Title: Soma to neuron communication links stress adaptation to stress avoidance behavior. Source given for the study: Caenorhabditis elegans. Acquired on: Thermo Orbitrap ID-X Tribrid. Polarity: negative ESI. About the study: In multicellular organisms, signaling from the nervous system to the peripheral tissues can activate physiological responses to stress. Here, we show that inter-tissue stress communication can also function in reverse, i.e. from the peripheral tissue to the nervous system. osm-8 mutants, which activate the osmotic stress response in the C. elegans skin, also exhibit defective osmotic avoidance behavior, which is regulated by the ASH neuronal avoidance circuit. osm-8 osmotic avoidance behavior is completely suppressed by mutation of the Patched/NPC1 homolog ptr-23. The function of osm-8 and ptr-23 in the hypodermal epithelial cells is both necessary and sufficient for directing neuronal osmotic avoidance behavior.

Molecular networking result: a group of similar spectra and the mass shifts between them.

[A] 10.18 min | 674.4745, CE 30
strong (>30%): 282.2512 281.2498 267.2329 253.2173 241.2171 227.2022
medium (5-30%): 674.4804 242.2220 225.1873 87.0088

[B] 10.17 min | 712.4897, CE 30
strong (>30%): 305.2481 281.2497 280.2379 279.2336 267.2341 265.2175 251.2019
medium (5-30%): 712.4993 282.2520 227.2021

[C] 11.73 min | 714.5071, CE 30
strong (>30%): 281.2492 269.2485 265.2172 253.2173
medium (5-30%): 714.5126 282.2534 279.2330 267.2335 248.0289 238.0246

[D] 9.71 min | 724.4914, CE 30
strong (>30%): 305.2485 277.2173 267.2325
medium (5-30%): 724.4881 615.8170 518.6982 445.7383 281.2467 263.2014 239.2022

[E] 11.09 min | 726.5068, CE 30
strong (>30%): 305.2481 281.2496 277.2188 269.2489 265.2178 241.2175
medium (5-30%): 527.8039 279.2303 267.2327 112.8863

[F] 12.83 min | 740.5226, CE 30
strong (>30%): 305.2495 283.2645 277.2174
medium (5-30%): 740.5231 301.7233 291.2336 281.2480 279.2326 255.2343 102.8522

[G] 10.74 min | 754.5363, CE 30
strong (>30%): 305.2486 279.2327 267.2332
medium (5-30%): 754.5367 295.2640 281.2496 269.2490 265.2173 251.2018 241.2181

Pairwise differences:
G = B +C3H6 (42.0466)
D = B +C (12.0017)
C = B +H2 (2.0174)
F = D +CH4 (16.0312)
E = D +H2 (2.0154)
E = A +C4H4 (52.0322)

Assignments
G: Assigned ions: 305.2486 C20H33O2-, 279.2327 C18H31O2-, 269.2490 C17H33O2-, 267.2332 C17H31O2-, 265.2173 C17H29O2-, 241.2181 C15H29O2-. Ion C42H77NO8P-, likely [M-H]- of C42H78NO8P; structure open. Likely class: Glycerophospholipids.
B: Ion C39H71NO8P-, likely [M-H]- of C39H72NO8P; structure open. Likely class: Glycerophospholipids.
D: Assigned ions: 305.2485 C20H33O2-, 277.2173 C18H29O2-, 267.2325 C17H31O2-. Ion C40H71NO8P-, likely [M-H]- of C40H72NO8P; structure open. Likely class: Glycerophospholipids.
C: Ion C39H73NO8P-, likely [M-H]- of C39H74NO8P; structure open. Likely class: Glycerophospholipids.
F: Ion C41H75NO8P-, likely [M-H]- of C41H76NO8P; structure open. Likely class: Glycerophospholipids.
E: Best ion formula, uncertain: C40H73NO8P-.
A: Ion C36H69NO8P-, likely [M-H]- of C36H70NO8P; structure open. Likely class: Glycerophospholipids.
